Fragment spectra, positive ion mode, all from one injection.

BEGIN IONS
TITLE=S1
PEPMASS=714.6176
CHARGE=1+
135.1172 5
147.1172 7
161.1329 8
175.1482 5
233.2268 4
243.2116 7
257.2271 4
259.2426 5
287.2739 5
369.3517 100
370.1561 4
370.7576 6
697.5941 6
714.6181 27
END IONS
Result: Level 3: CE 22:6 | C49H76O2 | [M+NH4]+. Observed at 10.5 min.
Assigned peaks: 135.1172 = C10H15+; 147.1172 = C11H15+; 161.1329 = C12H17+; 175.1482 = C13H19+; 233.2268 = C17H29+; 243.2116 = C18H27+; 257.2271 = C19H29+; 259.2426 = C19H31+; 287.2739 = C21H35+; 369.3517 = C27H45+; 697.5941 = C49H77O2+ (loss of NH3); 714.6181 = precursor

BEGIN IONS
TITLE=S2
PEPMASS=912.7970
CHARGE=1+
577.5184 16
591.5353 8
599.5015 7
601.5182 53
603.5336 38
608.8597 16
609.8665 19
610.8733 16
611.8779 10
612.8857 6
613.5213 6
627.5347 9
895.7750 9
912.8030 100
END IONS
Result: [M+NH4]+ of TG 55:5, C58H102O6 (rule-based lipid annotation). Observed at 10.5 min.
Assigned peaks: 577.5184 = C37H69O4+; 591.5353 = C38H71O4+; 599.5015 = C39H67O4+; 601.5182 = C39H69O4+; 603.5336 = C39H71O4+; 613.5213 = C40H69O4+; 627.5347 = C41H71O4+; 895.7750 = C58H103O6+ (loss of NH3); 912.8030 = precursor

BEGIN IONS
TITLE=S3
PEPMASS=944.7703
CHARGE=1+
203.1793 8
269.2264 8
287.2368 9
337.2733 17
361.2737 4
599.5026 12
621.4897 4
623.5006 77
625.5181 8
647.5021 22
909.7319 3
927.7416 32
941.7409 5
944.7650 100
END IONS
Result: triacylglycerol; TG 58:10; C61H98O6; [M+NH4]+. Observed at 10.0 min.
Assigned peaks: 203.1793 = C15H23+; 269.2264 = C20H29+; 287.2368 = C20H31O+; 337.2733 = C21H37O3+; 361.2737 = C23H37O3+; 599.5026 = C39H67O4+; 621.4897 = C41H65O4+; 623.5006 = C41H67O4+; 625.5181 = C41H69O4+; 647.5021 = C43H67O4+; 927.7416 = C61H99O6+ (loss of NH3); 944.7650 = precursor

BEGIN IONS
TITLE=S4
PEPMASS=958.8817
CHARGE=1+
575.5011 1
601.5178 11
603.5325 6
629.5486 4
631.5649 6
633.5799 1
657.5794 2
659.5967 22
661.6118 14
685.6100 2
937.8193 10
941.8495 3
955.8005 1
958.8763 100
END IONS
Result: Lipid: TG 58:3 (C61H112O6, [M+NH4]+). Observed at 11.2 min.
Assigned peaks: 575.5011 = C37H67O4+; 601.5178 = C39H69O4+; 603.5325 = C39H71O4+; 629.5486 = C41H73O4+; 631.5649 = C41H75O4+; 633.5799 = C41H77O4+; 657.5794 = C43H77O4+; 659.5967 = C43H79O4+; 661.6118 = C43H81O4+; 685.6100 = C45H81O4+; 941.8495 = C61H113O6+ (loss of NH3); 958.8763 = precursor

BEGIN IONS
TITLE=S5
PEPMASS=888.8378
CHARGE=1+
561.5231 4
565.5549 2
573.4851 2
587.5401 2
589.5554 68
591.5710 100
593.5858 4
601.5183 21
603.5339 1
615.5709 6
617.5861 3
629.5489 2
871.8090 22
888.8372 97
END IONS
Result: Tentative composition C57H110NO5+. Observed at 11.1 min.
Assigned peaks: 561.5231 = C37H69O3+; 589.5554 = C39H73O3+; 591.5710 = C39H75O3+; 615.5709 = C41H75O3+; 871.8090 = C57H107O5+ (loss of NH3); 888.8372 = precursor

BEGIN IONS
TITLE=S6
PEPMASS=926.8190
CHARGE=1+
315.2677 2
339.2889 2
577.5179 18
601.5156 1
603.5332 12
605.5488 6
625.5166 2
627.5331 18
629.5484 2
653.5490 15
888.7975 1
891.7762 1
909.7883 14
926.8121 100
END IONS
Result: triacylglycerol; TG 56:5; C59H104O6; [M+NH4]+. Observed at 10.6 min.
Assigned peaks: 315.2677 = C22H35O+; 339.2889 = C21H39O3+; 577.5179 = C37H69O4+; 601.5156 = C39H69O4+; 603.5332 = C39H71O4+; 605.5488 = C39H73O4+; 625.5166 = C41H69O4+; 627.5331 = C41H71O4+; 629.5484 = C41H73O4+; 653.5490 = C43H73O4+; 888.7975 = C56H106NO6+ (loss of C3H2); 891.7762 = C59H103O5+ (loss of H2O + NH3); 909.7883 = C59H105O6+ (loss of NH3); 926.8121 = precursor

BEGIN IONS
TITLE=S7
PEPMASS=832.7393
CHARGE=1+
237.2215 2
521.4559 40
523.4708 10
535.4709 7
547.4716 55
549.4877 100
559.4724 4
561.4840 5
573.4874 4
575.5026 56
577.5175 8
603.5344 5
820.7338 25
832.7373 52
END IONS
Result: Level 3: TG 49:3 | C52H94O6 | [M+NH4]+. Observed at 10.1 min.
Assigned peaks: 521.4559 = C33H61O4+; 523.4708 = C33H63O4+; 535.4709 = C34H63O4+; 547.4716 = C35H63O4+; 549.4877 = C35H65O4+; 559.4724 = C36H63O4+; 575.5026 = C37H67O4+; 577.5175 = C37H69O4+; 603.5344 = C39H71O4+; 832.7373 = precursor

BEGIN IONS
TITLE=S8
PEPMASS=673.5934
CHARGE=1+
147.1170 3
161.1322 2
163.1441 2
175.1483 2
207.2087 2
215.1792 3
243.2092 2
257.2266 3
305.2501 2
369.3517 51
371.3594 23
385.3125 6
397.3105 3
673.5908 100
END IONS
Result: Lipid CE 20:4 (C47H76O2, [M+H]+); chains and positions are not fixed. Estimated probability 0.90. Observed at 10.6 min.
Assigned peaks: 147.1170 = C11H15+; 161.1322 = C12H17+; 175.1483 = C13H19+; 215.1792 = C16H23+; 257.2266 = C19H29+; 369.3517 = C27H45+; 385.3125 = C26H41O2+; 397.3105 = C27H41O2+; 673.5908 = precursor

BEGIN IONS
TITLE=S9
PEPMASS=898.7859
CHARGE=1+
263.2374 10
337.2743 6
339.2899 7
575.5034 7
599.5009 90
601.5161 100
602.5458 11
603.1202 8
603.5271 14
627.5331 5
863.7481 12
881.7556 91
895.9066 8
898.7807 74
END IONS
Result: triacylglycerol; TG 54:5; C57H100O6; [M+NH4]+. Observed at 10.2 min.
Assigned peaks: 263.2374 = C18H31O+; 337.2743 = C21H37O3+; 339.2899 = C21H39O3+; 575.5034 = C37H67O4+; 599.5009 = C39H67O4+; 601.5161 = C39H69O4+; 627.5331 = C41H71O4+; 863.7481 = C57H99O5+ (loss of H2O + NH3); 881.7556 = C57H101O6+ (loss of NH3); 898.7807 = precursor

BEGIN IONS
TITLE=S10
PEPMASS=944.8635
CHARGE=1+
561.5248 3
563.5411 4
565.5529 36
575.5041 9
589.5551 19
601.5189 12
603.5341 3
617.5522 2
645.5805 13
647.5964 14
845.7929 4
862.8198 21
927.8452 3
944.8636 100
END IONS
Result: Ion formula C60H114NO6+; adduct and structure open. Likely class: Glycerolipids. Estimated probability 0.99. Observed at 11.1 min.
Assigned peaks: 561.5248 = C37H69O3+; 563.5411 = C37H71O3+; 565.5529 = C37H73O3+; 575.5041 = C37H67O4+; 589.5551 = C39H73O3+; 601.5189 = C39H69O4+; 603.5341 = C39H71O4+; 617.5522 = C40H73O4+; 645.5805 = C42H77O4+; 647.5964 = C42H79O4+; 845.7929 = C55H105O5+ (loss of C5H9NO); 862.8198 = C55H108NO5+ (loss of C5H6O); 944.8636 = precursor

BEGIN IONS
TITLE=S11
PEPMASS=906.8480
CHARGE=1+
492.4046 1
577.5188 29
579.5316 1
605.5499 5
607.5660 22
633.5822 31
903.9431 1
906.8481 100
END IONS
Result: Lipid: TG 54:1 (C57H108O6, [M+NH4]+). Observed at 11.1 min.
Assigned peaks: 577.5188 = C37H69O4+; 605.5499 = C39H73O4+; 607.5660 = C39H75O4+; 633.5822 = C41H77O4+; 906.8481 = precursor

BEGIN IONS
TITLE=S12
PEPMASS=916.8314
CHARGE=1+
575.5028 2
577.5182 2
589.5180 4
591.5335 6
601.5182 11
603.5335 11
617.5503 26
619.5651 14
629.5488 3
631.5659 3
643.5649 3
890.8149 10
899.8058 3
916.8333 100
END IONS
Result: Ion formula C58H110NO6+; adduct and structure open. Likely class: Glycerolipids. Estimated probability 1.00. Observed at 10.8 min.
Assigned peaks: 575.5028 = C37H67O4+; 577.5182 = C37H69O4+; 589.5180 = C38H69O4+; 591.5335 = C38H71O4+; 601.5182 = C39H69O4+; 603.5335 = C39H71O4+; 617.5503 = C40H73O4+; 619.5651 = C40H75O4+; 629.5488 = C41H73O4+; 631.5659 = C41H75O4+; 643.5649 = C42H75O4+; 890.8149 = C56H108NO6+ (loss of C2H2); 899.8058 = C58H107O6+ (loss of NH3); 916.8333 = precursor

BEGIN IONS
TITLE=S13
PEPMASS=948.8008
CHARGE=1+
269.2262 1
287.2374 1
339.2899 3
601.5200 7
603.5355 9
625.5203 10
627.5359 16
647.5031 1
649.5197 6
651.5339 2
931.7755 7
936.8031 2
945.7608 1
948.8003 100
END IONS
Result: [M+NH4]+ of TG 58:8, C61H102O6 (rule-based lipid annotation). Observed at 10.4 min.
Assigned peaks: 269.2262 = C20H29+; 287.2374 = C20H31O+; 339.2899 = C21H39O3+; 601.5200 = C39H69O4+; 603.5355 = C39H71O4+; 625.5203 = C41H69O4+; 627.5359 = C41H71O4+; 647.5031 = C43H67O4+; 649.5197 = C43H69O4+; 651.5339 = C43H71O4+; 931.7755 = C61H103O6+ (loss of NH3); 948.8003 = precursor

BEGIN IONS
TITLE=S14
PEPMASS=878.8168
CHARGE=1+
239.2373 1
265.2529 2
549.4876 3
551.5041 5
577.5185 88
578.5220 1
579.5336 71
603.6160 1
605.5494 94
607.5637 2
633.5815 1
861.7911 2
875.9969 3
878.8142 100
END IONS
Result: Level 3: TG 52:1 | C55H104O6 | [M+NH4]+. Observed at 10.9 min.
Assigned peaks: 551.5041 = C35H67O4+; 577.5185 = C37H69O4+; 579.5336 = C37H71O4+; 605.5494 = C39H73O4+; 878.8142 = precursor

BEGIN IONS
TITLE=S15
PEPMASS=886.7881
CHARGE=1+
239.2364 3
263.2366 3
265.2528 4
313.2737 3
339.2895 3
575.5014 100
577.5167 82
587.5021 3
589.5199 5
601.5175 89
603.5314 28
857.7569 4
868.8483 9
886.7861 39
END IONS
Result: [M+NH4]+ of TG 53:4, C56H100O6 (rule-based lipid annotation). Observed at 10.4 min.
Assigned peaks: 265.2528 = C18H33O+; 575.5014 = C37H67O4+; 577.5167 = C37H69O4+; 589.5199 = C38H69O4+; 601.5175 = C39H69O4+; 603.5314 = C39H71O4+; 857.7569 = C55H101O6+ (loss of CH3N); 886.7861 = precursor

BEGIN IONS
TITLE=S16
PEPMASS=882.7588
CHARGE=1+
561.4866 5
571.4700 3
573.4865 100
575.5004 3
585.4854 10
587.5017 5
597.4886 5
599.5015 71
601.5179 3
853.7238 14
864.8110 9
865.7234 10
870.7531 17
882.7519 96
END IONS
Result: Lipid: TG 53:6 (C56H96O6, [M+NH4]+). Observed at 10.0 min.
Assigned peaks: 561.4866 = C36H65O4+; 573.4865 = C37H65O4+; 585.4854 = C38H65O4+; 587.5017 = C38H67O4+; 597.4886 = C39H65O4+; 599.5015 = C39H67O4+; 853.7238 = C55H97O6+ (loss of CH3N); 865.7234 = C56H97O6+ (loss of NH3); 882.7519 = precursor

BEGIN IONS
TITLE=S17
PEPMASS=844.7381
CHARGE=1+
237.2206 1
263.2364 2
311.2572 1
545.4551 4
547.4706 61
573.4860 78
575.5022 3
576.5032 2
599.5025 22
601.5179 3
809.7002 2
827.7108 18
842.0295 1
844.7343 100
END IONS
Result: Level 3: TG 50:4 | C53H94O6 | [M+NH4]+. Only the total of carbons and double bonds is known. Observed at 10.0 min.
Assigned peaks: 545.4551 = C35H61O4+; 547.4706 = C35H63O4+; 573.4860 = C37H65O4+; 599.5025 = C39H67O4+; 827.7108 = C53H95O6+ (loss of NH3); 844.7343 = precursor

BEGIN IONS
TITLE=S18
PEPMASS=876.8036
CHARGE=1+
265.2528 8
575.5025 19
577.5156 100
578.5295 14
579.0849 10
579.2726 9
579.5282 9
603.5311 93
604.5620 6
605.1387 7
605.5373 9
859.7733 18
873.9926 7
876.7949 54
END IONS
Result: Level 3: TG 52:2 | C55H102O6 | [M+NH4]+. Observed at 10.7 min.
Assigned peaks: 265.2528 = C18H33O+; 575.5025 = C37H67O4+; 577.5156 = C37H69O4+; 603.5311 = C39H71O4+; 859.7733 = C55H103O6+ (loss of NH3); 876.7949 = precursor

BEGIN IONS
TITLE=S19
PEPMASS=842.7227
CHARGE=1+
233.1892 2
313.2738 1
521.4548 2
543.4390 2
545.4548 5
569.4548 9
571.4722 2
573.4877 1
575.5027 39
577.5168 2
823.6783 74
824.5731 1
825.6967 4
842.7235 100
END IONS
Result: [M+NH4]+ of TG 50:5, C53H92O6 (rule-based lipid annotation). Observed at 9.9 min.
Assigned peaks: 545.4548 = C35H61O4+; 569.4548 = C37H61O4+; 575.5027 = C37H67O4+; 825.6967 = C53H93O6+ (loss of NH3); 842.7235 = precursor

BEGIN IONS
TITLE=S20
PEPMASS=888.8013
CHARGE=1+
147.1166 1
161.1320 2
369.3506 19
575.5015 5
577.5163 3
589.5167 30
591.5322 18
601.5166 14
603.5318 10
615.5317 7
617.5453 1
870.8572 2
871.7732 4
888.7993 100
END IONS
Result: Level 3: TG 53:3 | C56H102O6 | [M+NH4]+. Observed at 10.6 min.
Assigned peaks: 147.1166 = C11H15+; 161.1320 = C12H17+; 369.3506 = C27H45+; 575.5015 = C37H67O4+; 577.5163 = C37H69O4+; 589.5167 = C38H69O4+; 591.5322 = C38H71O4+; 601.5166 = C39H69O4+; 603.5318 = C39H71O4+; 615.5317 = C40H71O4+; 871.7732 = C56H103O6+ (loss of NH3); 888.7993 = precursor

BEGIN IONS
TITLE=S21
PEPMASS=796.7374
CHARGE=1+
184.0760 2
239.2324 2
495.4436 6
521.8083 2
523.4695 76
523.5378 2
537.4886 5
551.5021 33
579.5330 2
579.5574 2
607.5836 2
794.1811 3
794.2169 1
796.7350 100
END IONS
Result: Lipid: TG 46:0 (C49H94O6, [M+NH4]+). Only the total of carbons and double bonds is known. Observed at 10.4 min.
Assigned peaks: 495.4436 = C31H59O4+; 523.4695 = C33H63O4+; 537.4886 = C34H65O4+; 551.5021 = C35H67O4+; 796.7350 = precursor

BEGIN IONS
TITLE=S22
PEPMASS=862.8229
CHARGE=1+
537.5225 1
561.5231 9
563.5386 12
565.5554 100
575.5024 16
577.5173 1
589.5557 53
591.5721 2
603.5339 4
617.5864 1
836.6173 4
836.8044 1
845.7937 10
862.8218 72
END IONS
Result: Tentative: TG O-52:2 (C55H104O5, [M+NH4]+). (ether triacylglycerol). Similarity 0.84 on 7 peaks. Observed at 11.1 min.
Assigned peaks: 561.5231 = C37H69O3+; 565.5554 = C37H73O3+; 589.5557 = C39H73O3+; 591.5721 = C39H75O3+; 862.8218 = precursor

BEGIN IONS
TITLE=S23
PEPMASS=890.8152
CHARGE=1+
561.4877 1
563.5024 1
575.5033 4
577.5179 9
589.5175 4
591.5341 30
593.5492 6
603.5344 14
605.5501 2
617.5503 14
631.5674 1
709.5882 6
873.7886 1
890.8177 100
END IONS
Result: triacylglycerol; TG 53:2; C56H104O6; [M+NH4]+. Observed at 10.8 min.
Assigned peaks: 575.5033 = C37H67O4+; 577.5179 = C37H69O4+; 589.5175 = C38H69O4+; 591.5341 = C38H71O4+; 593.5492 = C38H73O4+; 603.5344 = C39H71O4+; 605.5501 = C39H73O4+; 617.5503 = C40H73O4+; 631.5674 = C41H75O4+; 873.7886 = C56H105O6+ (loss of NH3); 890.8177 = precursor

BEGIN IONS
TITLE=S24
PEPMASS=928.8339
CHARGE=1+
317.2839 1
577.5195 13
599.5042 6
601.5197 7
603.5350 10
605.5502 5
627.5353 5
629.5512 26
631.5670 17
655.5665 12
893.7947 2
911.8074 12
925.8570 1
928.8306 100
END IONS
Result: triacylglycerol; TG 56:4; C59H106O6; [M+NH4]+. Observed at 10.8 min.
Assigned peaks: 317.2839 = C22H37O+; 577.5195 = C37H69O4+; 599.5042 = C39H67O4+; 601.5197 = C39H69O4+; 603.5350 = C39H71O4+; 605.5502 = C39H73O4+; 627.5353 = C41H71O4+; 629.5512 = C41H73O4+; 631.5670 = C41H75O4+; 655.5665 = C43H75O4+; 893.7947 = C59H105O5+ (loss of H2O + NH3); 911.8074 = C59H107O6+ (loss of NH3); 928.8306 = precursor

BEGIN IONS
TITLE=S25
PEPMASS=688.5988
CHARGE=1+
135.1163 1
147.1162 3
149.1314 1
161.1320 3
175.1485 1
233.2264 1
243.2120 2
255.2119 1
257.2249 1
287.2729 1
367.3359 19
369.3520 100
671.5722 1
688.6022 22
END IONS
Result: [M+NH4]+ of CE 20:5, C47H74O2 (rule-based lipid annotation). Observed at 10.5 min.
Assigned peaks: 367.3359 = C27H43+; 369.3520 = C27H45+; 688.6022 = precursor

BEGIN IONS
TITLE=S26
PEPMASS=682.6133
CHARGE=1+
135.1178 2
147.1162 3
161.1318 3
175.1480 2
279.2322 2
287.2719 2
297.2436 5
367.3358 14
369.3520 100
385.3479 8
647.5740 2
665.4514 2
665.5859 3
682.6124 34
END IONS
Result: Ion formula C45H80NO3+; adduct and structure open. Likely class: Steroids and steroid derivatives. Estimated probability 1.00. Observed at 9.9 min.
Assigned peaks: 297.2436 = C18H33O3+; 367.3358 = C27H43+; 369.3520 = C27H45+; 385.3479 = C27H45O+; 682.6124 = precursor

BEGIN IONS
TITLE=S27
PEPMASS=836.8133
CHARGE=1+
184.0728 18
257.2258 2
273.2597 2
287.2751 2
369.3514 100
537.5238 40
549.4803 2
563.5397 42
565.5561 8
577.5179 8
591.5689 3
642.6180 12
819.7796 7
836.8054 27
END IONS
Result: Tentative composition C53H106NO5+. Observed at 11.1 min.
Assigned peaks: 184.0728 = C9H12O4+•; 369.3514 = C27H45+; 537.5238 = C35H69O3+; 563.5397 = C37H71O3+; 565.5561 = C37H73O3+; 819.7796 = C53H103O5+ (loss of NH3); 836.8054 = precursor

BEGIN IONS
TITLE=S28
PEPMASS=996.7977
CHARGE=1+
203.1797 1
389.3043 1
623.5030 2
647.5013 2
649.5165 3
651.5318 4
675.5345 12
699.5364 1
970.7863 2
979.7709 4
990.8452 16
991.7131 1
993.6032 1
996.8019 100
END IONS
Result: [M+NH4]+ of TG 62:12, C65H102O6 (rule-based lipid annotation). Observed at 10.1 min.
Assigned peaks: 203.1797 = C15H23+; 389.3043 = C25H41O3+; 623.5030 = C41H67O4+; 647.5013 = C43H67O4+; 649.5165 = C43H69O4+; 651.5318 = C43H71O4+; 675.5345 = C45H71O4+; 699.5364 = C47H71O4+; 970.7863 = C63H104NO6+ (loss of C2H2); 979.7709 = C65H103O6+ (loss of NH3); 996.8019 = precursor

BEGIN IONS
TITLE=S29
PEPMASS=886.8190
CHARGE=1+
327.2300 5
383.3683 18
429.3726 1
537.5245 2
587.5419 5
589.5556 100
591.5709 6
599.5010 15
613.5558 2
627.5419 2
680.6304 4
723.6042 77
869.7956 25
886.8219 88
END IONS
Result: Tentative composition C57H108NO5+. Observed at 10.9 min.
Assigned peaks: 327.2300 = C22H31O2+; 383.3683 = C28H47+; 587.5419 = C39H71O3+; 589.5556 = C39H73O3+; 591.5709 = C39H75O3+; 869.7956 = C57H105O5+ (loss of NH3); 886.8219 = precursor

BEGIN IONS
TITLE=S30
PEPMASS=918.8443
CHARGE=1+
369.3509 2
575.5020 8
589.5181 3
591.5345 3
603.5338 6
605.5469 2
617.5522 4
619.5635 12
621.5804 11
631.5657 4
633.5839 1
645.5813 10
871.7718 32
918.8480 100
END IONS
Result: Lipid: TG 55:2 (C58H108O6, [M+NH4]+). Observed at 11.0 min.
Assigned peaks: 369.3509 = C27H45+; 575.5020 = C37H67O4+; 589.5181 = C38H69O4+; 591.5345 = C38H71O4+; 603.5338 = C39H71O4+; 605.5469 = C39H73O4+; 617.5522 = C40H73O4+; 619.5635 = C40H75O4+; 621.5804 = C40H77O4+; 631.5657 = C41H75O4+; 633.5839 = C41H77O4+; 645.5813 = C42H77O4+; 918.8480 = precursor

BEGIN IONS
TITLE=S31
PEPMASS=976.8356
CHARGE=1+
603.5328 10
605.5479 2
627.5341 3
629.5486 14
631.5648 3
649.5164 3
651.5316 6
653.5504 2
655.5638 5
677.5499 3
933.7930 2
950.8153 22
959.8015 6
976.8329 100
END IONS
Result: Ion formula C63H110NO6+; adduct and structure open. Likely class: Glycerolipids. Estimated probability 0.99. Observed at 10.6 min.
Assigned peaks: 603.5328 = C39H71O4+; 605.5479 = C39H73O4+; 627.5341 = C41H71O4+; 629.5486 = C41H73O4+; 631.5648 = C41H75O4+; 649.5164 = C43H69O4+; 651.5316 = C43H71O4+; 653.5504 = C43H73O4+; 655.5638 = C43H75O4+; 677.5499 = C45H73O4+; 933.7930 = C61H105O6+ (loss of C2H5N); 950.8153 = C61H108NO6+ (loss of C2H2); 959.8015 = C63H107O6+ (loss of NH3); 976.8329 = precursor

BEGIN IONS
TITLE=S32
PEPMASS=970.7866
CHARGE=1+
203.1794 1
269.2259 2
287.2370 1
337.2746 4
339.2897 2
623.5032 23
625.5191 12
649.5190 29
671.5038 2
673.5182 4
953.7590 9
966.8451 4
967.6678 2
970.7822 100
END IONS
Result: Lipid: TG 60:11 (C63H100O6, [M+NH4]+). Observed at 10.1 min.
Assigned peaks: 203.1794 = C15H23+; 269.2259 = C20H29+; 287.2370 = C20H31O+; 337.2746 = C21H37O3+; 339.2897 = C21H39O3+; 623.5032 = C41H67O4+; 625.5191 = C41H69O4+; 649.5190 = C43H69O4+; 671.5038 = C45H67O4+; 673.5182 = C45H69O4+; 953.7590 = C63H101O6+ (loss of NH3); 970.7822 = precursor

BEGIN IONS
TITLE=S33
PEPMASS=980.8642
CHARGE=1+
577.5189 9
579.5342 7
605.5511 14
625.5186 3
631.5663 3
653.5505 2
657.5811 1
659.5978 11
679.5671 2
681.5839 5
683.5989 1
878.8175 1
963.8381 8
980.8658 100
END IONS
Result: Level 3: TG 60:6 | C63H110O6 | [M+NH4]+. Observed at 10.9 min.
Assigned peaks: 577.5189 = C37H69O4+; 579.5342 = C37H71O4+; 605.5511 = C39H73O4+; 625.5186 = C41H69O4+; 631.5663 = C41H75O4+; 653.5505 = C43H73O4+; 657.5811 = C43H77O4+; 659.5978 = C43H79O4+; 679.5671 = C45H75O4+; 681.5839 = C45H77O4+; 683.5989 = C45H79O4+; 963.8381 = C63H111O6+ (loss of NH3); 980.8658 = precursor

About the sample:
Sample origin: Mus musculus
Study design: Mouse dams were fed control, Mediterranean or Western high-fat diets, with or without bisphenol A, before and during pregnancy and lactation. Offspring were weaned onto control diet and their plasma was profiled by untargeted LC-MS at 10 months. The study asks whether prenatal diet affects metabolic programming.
Time: 10 months
Material: plasma
Treatment: maternal Mediterranean diet plus BPA
Data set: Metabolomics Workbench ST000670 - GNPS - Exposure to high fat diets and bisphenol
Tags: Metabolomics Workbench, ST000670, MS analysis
